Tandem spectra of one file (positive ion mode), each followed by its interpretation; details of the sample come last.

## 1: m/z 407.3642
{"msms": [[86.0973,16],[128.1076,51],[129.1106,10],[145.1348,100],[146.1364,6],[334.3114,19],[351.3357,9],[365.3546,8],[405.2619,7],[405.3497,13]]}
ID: Likely formula C25H46N2O2 ([M+H]+, ion C25H47N2O2+). Retention 7.3 min.
Annotated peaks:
  m/z 86.0973 C5H12N+
  m/z 128.1076 C7H14NO+
  m/z 145.1348 C7H17N2O+
  m/z 334.3114 C22H40NO+
  m/z 365.3546 C23H45N2O+
Candidates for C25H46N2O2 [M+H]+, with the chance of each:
  CCCCCC=CCC=CCCCCCCCC(=O)NCCCCNC(=O)CC (in silico): 0.15
  not listed: 0.85

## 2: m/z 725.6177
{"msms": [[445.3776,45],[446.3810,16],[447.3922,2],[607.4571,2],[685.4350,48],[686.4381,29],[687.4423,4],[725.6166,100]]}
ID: No confident match or formula. Retention 11.0 min.

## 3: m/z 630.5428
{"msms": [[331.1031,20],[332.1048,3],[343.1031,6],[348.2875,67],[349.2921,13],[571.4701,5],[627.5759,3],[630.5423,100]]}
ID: Unassigned. Retention 11.2 min.

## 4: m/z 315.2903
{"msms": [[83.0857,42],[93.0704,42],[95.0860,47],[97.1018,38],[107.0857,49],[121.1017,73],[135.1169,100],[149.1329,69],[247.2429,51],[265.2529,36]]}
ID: Likely formula C19H38O3 ([M+H]+, ion C19H39O3+). Likely class: Fatty Acyls. Retention 8.0 min.
Annotated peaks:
  m/z 83.0857 C6H11+
  m/z 93.0704 C7H9+
  m/z 95.0860 C7H11+
  m/z 97.1018 C7H13+
  m/z 107.0857 C8H11+
  m/z 121.1017 C9H13+
  m/z 135.1169 C10H15+
  m/z 149.1329 C11H17+
  m/z 247.2429 C18H31+
  m/z 265.2529 C18H33O+

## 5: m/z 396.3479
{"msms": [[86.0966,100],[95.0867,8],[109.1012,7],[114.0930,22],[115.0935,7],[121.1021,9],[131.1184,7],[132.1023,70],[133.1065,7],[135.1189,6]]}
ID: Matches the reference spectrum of FA 18:1 amide of leucine: C24H45NO3, ion [M+H]+. Retention 7.1 min.
Annotated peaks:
  m/z 86.0966 C5H12N+
  m/z 95.0867 C7H11+
  m/z 109.1012 C8H13+
  m/z 121.1021 C9H13+
  m/z 132.1023 C6H14NO2+

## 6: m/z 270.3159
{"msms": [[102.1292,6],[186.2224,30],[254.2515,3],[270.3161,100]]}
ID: Composition C18H40N+; not identified further. Likely class: Organonitrogen compounds. Retention 10.3 min.
Annotated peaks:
  m/z 186.2224 C12H28N+
  m/z 270.3161 C18H40N+ precursor

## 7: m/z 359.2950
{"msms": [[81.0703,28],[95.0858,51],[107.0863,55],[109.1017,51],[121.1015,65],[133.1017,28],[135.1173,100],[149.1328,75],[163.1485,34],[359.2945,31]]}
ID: Composition C24H39O2+; not identified further. Retention 6.8 min.
Annotated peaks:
  m/z 81.0703 C6H9+
  m/z 95.0858 C7H11+
  m/z 107.0863 C8H11+
  m/z 109.1017 C8H13+
  m/z 121.1015 C9H13+
  m/z 133.1017 C10H13+
  m/z 135.1173 C10H15+
  m/z 149.1328 C11H17+
  m/z 163.1485 C12H19+
  m/z 359.2945 C24H39O2+ precursor

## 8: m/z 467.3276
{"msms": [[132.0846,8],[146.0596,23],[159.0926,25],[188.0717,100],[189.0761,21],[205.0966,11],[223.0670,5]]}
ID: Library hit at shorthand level: FA 18:2 amide of tryptophan | C29H42N2O3 | [M+H]+. The chain is known only by its carbons and double bonds. (N-acyl amide). Retention 7.8 min.
Annotated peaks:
  m/z 159.0926 C10H11N2+
  m/z 188.0717 C11H10NO2+

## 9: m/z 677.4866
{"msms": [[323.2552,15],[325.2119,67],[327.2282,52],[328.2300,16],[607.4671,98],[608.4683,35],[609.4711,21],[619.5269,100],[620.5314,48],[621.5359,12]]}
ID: No confident match or formula. Retention 10.9 min.

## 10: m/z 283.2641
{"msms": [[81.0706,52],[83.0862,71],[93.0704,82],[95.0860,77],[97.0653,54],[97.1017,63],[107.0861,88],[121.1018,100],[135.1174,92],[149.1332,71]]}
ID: Composition C18H35O2+; not identified further. Likely class: Fatty Acyls. Retention 7.0 min.
Annotated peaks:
  m/z 81.0706 C6H9+
  m/z 83.0862 C6H11+
  m/z 93.0704 C7H9+
  m/z 95.0860 C7H11+
  m/z 97.0653 C6H9O+
  m/z 97.1017 C7H13+
  m/z 107.0861 C8H11+
  m/z 121.1018 C9H13+
  m/z 135.1174 C10H15+
  m/z 149.1332 C11H17+

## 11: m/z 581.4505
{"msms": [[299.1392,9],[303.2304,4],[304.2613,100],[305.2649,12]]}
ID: Unknown. Retention 10.8 min.

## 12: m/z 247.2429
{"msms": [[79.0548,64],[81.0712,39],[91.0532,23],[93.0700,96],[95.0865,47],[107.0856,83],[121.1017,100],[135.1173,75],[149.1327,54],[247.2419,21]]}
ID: Composition C18H31+; not identified further. Retention 7.0 min.
Annotated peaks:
  m/z 79.0548 C6H7+
  m/z 81.0712 C6H9+
  m/z 93.0700 C7H9+
  m/z 95.0865 C7H11+
  m/z 107.0856 C8H11+
  m/z 121.1017 C9H13+
  m/z 135.1173 C10H15+
  m/z 149.1327 C11H17+
  m/z 247.2419 C18H31+ precursor

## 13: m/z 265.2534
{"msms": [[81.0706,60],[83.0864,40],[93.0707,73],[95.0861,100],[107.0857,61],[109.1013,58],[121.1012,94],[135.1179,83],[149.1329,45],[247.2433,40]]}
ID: Composition C18H33O+; not identified further. Retention 7.0 min.
Annotated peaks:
  m/z 81.0706 C6H9+
  m/z 83.0864 C6H11+
  m/z 93.0707 C7H9+
  m/z 95.0861 C7H11+
  m/z 107.0857 C8H11+
  m/z 109.1013 C8H13+
  m/z 121.1012 C9H13+
  m/z 135.1179 C10H15+
  m/z 149.1329 C11H17+
  m/z 247.2433 C18H31+

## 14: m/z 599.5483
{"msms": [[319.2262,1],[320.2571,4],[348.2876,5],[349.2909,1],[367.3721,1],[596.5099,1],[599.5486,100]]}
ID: Unknown. Retention 10.5 min.

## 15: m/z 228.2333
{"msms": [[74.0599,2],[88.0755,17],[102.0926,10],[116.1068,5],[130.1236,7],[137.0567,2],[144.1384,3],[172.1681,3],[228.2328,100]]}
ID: Likely formula C14H29NO ([M+H]+, ion C14H30NO+). Likely class: Fatty Acyls. Retention 6.9 min.
Annotated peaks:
  m/z 74.0599 C3H8NO+
  m/z 88.0755 C4H10NO+
  m/z 102.0926 C5H12NO+
  m/z 116.1068 C6H14NO+
  m/z 130.1236 C7H16NO+
  m/z 144.1384 C8H18NO+
  m/z 228.2328 C14H30NO+ precursor
Candidates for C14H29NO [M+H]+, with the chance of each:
  Tetradecanamide, CCCCCCCCCCCCCC(N)=O: 0.30
  NN-Dimethyllauramide, CCCCCCCCCCCC(=O)N(C)C: 0.09
  not listed: 0.61

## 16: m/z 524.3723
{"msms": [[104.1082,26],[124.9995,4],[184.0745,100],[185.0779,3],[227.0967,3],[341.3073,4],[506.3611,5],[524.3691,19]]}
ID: LPC 18:0, C26H54NO7P, [M+H]+; lysophosphatidylcholine by its class-specific fragments. The spectrum gives chain length, not branching or attachment site. Retention 7.2 min.
Annotated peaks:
  m/z 104.1082 C5H14NO+
  m/z 124.9995 C2H6O4P+
  m/z 184.0745 C5H15NO4P+
  m/z 506.3611 C26H53NO6P+
  m/z 524.3691 C26H55NO7P+ precursor

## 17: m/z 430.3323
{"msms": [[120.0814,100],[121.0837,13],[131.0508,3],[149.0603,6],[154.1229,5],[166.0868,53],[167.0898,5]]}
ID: Likely formula C27H43NO3 ([M+H]+, ion C27H44NO3+). Likely class: Carboxylic acids and derivatives. Retention 8.2 min.
Annotated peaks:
  m/z 120.0814 C8H10N+
  m/z 149.0603 C9H9O2+
  m/z 154.1229 C9H16NO+
  m/z 166.0868 C9H12NO2+

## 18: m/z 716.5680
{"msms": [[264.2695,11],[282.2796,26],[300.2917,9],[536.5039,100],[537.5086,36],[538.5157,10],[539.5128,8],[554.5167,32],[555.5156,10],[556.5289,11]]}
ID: Likely formula C40H77NO9 ([M+H]+, ion C40H78NO9+). Likely class: Sphingolipids. Retention 9.4 min.
Annotated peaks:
  m/z 264.2695 C18H34N+
  m/z 282.2796 C18H36NO+
  m/z 300.2917 C18H38NO2+
  m/z 536.5039 C34H66NO3+
  m/z 554.5167 C34H68NO4+
  m/z 555.5156 C38H67O2+

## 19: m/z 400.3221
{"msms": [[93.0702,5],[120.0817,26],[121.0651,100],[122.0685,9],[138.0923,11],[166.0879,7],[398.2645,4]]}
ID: Likely formula C26H41NO2 ([M+H]+, ion C26H42NO2+). Likely class: Phenols. Retention 7.7 min.
Annotated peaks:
  m/z 93.0702 C7H9+
  m/z 120.0817 C8H10N+
  m/z 121.0651 C8H9O+
  m/z 138.0923 C8H12NO+
  m/z 166.0879 C9H12NO2+

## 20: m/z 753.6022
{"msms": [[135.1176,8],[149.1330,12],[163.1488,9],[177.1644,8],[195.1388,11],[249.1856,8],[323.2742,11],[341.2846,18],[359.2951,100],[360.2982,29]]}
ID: Composition C48H81O6+; not identified further. Likely class: Steroids and steroid derivatives. Retention 6.8 min.
Annotated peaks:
  m/z 135.1176 C10H15+
  m/z 149.1330 C11H17+
  m/z 163.1488 C12H19+
  m/z 177.1644 C13H21+
  m/z 195.1388 C12H19O2+
  m/z 249.1856 C16H25O2+
  m/z 323.2742 C24H35+
  m/z 341.2846 C24H37O+
  m/z 359.2951 C24H39O2+

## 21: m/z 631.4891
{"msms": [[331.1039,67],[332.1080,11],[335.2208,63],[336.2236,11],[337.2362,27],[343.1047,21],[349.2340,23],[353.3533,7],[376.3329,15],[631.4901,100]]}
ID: Unassigned. Retention 9.9 min.

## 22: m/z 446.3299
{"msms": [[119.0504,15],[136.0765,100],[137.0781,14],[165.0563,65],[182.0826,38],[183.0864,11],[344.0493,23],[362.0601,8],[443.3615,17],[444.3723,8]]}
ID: Composition C27H44NO4+; not identified further. Likely class: Carboxylic acids and derivatives. Retention 7.6 min.
Annotated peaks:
  m/z 119.0504 C8H7O+
  m/z 136.0765 C8H10NO+
  m/z 165.0563 C9H9O3+
  m/z 182.0826 C9H12NO3+

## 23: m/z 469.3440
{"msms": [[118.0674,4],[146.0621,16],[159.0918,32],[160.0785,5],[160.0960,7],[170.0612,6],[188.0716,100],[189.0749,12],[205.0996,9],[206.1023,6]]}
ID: FA 18:1 amide of tryptophan, C29H44N2O3, [M+H]+ (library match). Double-bond position and branching are not determined. Retention 8.1 min.
Annotated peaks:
  m/z 159.0918 C10H11N2+
  m/z 170.0612 C11H8NO+
  m/z 188.0716 C11H10NO2+

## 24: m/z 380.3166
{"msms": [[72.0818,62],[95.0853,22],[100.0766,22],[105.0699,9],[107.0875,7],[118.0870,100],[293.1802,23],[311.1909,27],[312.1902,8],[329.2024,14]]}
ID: Composition C23H42NO3+; not identified further. Retention 7.7 min.
Annotated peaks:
  m/z 72.0818 C4H10N+
  m/z 95.0853 C7H11+
  m/z 100.0766 C5H10NO+
  m/z 105.0699 C8H9+
  m/z 118.0870 C5H12NO2+

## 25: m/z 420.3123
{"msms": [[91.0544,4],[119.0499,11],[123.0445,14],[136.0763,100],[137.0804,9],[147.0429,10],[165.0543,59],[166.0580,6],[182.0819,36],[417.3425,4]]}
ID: Level 2: Tyr-C16:0 | C25H41NO4 | [M+H]+ | CCCCCCCCCCCCCCCC(=O)NC(Cc1ccc(O)cc1)C(=O)O Chain isomers are possible. Retention 7.4 min.
Annotated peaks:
  m/z 91.0544 C7H7+
  m/z 119.0499 C8H7O+
  m/z 123.0445 C7H7O2+
  m/z 136.0763 C8H10NO+
  m/z 182.0819 C9H12NO3+

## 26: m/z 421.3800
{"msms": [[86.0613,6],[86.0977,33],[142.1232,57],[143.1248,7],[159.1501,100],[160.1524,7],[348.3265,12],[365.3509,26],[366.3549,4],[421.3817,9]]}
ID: Likely formula C26H48N2O2 ([M+H]+, ion C26H49N2O2+). Retention 7.5 min.
Annotated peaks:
  m/z 86.0613 C4H8NO+
  m/z 86.0977 C5H12N+
  m/z 142.1232 C8H16NO+
  m/z 159.1501 C8H19N2O+
  m/z 348.3265 C23H42NO+
  m/z 421.3817 C26H49N2O2+ precursor

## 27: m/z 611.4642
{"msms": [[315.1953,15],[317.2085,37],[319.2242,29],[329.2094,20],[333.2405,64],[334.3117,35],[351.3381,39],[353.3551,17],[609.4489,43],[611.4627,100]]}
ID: No confident match or formula. Retention 10.2 min.

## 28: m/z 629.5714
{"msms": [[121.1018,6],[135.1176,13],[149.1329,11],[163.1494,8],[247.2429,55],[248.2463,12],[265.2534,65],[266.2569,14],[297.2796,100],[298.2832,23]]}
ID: Composition C38H77O6+; not identified further. Likely class: Fatty Acyls. Retention 8.0 min.
Annotated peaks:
  m/z 121.1018 C9H13+
  m/z 135.1176 C10H15+
  m/z 149.1329 C11H17+
  m/z 163.1494 C12H19+
  m/z 247.2429 C18H31+
  m/z 265.2534 C18H33O+
  m/z 297.2796 C19H37O2+

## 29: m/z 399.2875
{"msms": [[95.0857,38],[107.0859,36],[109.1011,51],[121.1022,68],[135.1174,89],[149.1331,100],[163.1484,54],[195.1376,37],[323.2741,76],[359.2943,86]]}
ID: C24H40O3, seen as [M+Na]+. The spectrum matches Lithocholic acid, CC(CCC(=O)O)C1CCC2C3CCC4CC(O)CCC4(C)C3CCC12C (MSI level 2). Regioisomers cannot be ruled out by MS2. (Lipids and lipid-like molecules / Steroids and steroid derivatives). Retention 6.9 min.
Annotated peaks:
  m/z 95.0857 C7H11+
  m/z 107.0859 C8H11+
  m/z 109.1011 C8H13+
  m/z 121.1022 C9H13+
  m/z 135.1174 C10H15+
  m/z 149.1331 C11H17+
  m/z 163.1484 C12H19+
  m/z 195.1376 C10H20NaO2+

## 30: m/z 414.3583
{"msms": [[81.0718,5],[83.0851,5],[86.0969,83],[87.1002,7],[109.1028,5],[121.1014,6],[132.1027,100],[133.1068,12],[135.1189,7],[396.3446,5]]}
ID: Composition C24H48NO4+; not identified further. Likely class: Carboxylic acids and derivatives. Retention 7.1 min.
Annotated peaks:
  m/z 83.0851 C6H11+
  m/z 86.0969 C5H12N+
  m/z 121.1014 C9H13+
  m/z 132.1027 C6H14NO2+

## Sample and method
Organism: Homo sapiens
Acquired on: maXis
Preparation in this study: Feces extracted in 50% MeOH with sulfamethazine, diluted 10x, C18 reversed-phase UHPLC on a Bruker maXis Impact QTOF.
Method: C18 RP-UHPLC, Bruker maXis Impact
Extract: 50% methanol
Material: feces
Clinical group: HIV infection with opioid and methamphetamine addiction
Treatment: no buffer
Study: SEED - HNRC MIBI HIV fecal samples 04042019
